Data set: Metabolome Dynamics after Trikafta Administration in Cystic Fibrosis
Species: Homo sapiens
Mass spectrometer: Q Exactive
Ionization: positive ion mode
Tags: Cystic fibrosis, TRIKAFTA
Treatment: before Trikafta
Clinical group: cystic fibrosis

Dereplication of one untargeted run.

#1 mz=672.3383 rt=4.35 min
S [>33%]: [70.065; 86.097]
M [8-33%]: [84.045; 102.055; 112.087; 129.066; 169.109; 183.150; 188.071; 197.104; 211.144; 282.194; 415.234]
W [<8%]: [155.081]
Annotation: Ion C32H46N7O9+, likely [M+H]+ of C32H45N7O9; structure open. Estimated probability 0.92.
Peak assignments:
- 70.065 C4H8N+
- 84.045 C4H6NO+
- 86.097 C5H12N+
- 102.055 C4H8NO2+
- 112.087 C5H10N3+
- 129.066 C5H9N2O2+
- 155.081 C7H11N2O2+
- 169.109 C7H13N4O+
- 183.150 C10H19N2O+
- 188.071 C11H10NO2+
- 197.104 C8H13N4O2+
- 211.144 C11H19N2O2+
- 282.194 C13H24N5O2+

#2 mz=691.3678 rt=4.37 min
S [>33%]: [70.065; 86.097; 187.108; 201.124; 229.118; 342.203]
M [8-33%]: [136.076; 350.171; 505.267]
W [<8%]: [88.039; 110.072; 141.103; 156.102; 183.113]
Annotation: Ion C33H51N6O10+, likely [M+H]+ of C33H50N6O10; structure open. Likely class: Polypeptides. Estimated probability 1.00.
Peak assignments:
- 70.065 C4H8N+
- 86.097 C5H12N+
- 88.039 C3H6NO2+
- 136.076 C8H10NO+
- 141.103 C7H13N2O+
- 156.102 C8H14NO2+
- 187.108 C8H15N2O3+
- 201.124 C9H17N2O3+
- 229.118 C10H17N2O4+
- 342.203 C16H28N3O5+
- 350.171 C17H24N3O5+
- 505.267 C25H37N4O7+ (loss of C8H14N2O3)

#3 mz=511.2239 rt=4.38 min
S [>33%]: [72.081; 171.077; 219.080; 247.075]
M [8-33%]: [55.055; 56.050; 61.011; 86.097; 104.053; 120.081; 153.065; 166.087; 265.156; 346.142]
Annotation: Ion C23H35N4O7S+, likely [M+H]+ of C23H34N4O7S; structure open. Estimated probability 0.99.
Peak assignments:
- 55.055 C4H7+
- 56.050 C3H6N+
- 61.011 C2H5S+
- 72.081 C4H10N+
- 86.097 C5H12N+
- 104.053 C4H10NS+
- 120.081 C8H10N+
- 166.087 C9H12NO2+
- 171.077 C7H11N2O3+
- 265.156 C14H21N2O3+
Ranked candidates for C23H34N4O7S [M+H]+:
- CSCCC(NC(=O)C(N)CC(=O)O)C(=O)NC(C(=O)NC(Cc1ccccc1)C(=O)O)C(C)C (in silico), p=18%
- none of these, p=82%

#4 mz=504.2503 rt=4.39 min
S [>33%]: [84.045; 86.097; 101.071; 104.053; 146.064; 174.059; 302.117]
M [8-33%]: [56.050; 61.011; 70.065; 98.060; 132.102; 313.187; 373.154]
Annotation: Ion C21H38N5O7S+, likely [M+H]+ of C21H37N5O7S; structure open. Estimated probability 0.99.
Peak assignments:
- 56.050 C3H6N+
- 61.011 C2H5S+
- 70.065 C4H8N+
- 84.045 C4H6NO+
- 86.097 C5H12N+
- 98.060 C5H8NO+
- 101.071 C4H9N2O+
- 104.053 C4H10NS+
- 132.102 C6H14NO2+
- 146.064 C6H12NOS+
- 174.059 C7H12NO2S+
- 302.117 C12H20N3O4S+
- 313.187 C14H25N4O4+ (loss of C7H13NO3S)
- 373.154 C15H25N4O5S+ (loss of C6H13NO2)
Ranked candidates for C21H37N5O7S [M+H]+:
- CSCCC(NC(C)=O)C(=O)NC(CCC(N)=O)C(=O)NC(C)C(=O)NC(CC(C)C)C(=O)O (in silico), p=7%
- CCC(C)C(NC(=O)C(C)NC(=O)C(CCC(N)=O)NC(=O)C(CCSC)NC(C)=O)C(=O)O (in silico), p=3%
- none of these, p=90%

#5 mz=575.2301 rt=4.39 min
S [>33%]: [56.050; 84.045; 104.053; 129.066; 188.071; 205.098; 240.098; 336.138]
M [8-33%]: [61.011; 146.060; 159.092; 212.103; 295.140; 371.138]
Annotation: Ion C26H35N6O7S+, likely [M+H]+ of C26H34N6O7S; structure open. Estimated probability 1.00.
Peak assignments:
- 56.050 C3H6N+
- 61.011 C2H5S+
- 84.045 C4H6NO+
- 104.053 C4H10NS+
- 129.066 C5H9N2O2+
- 146.060 C9H8NO+
- 159.092 C10H11N2+
- 188.071 C11H10NO2+
- 205.098 C11H13N2O2+
- 212.103 C9H14N3O3+
- 240.098 C10H14N3O4+
- 295.140 C13H19N4O4+
Ranked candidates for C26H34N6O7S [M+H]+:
- CSCCC(NC(=O)C(CCC(N)=O)NC(=O)C1CCC(=O)N1)C(=O)NC(Cc1c[nH]c2ccccc12)C(=O)O (in silico), p=23%
- none of these, p=77%
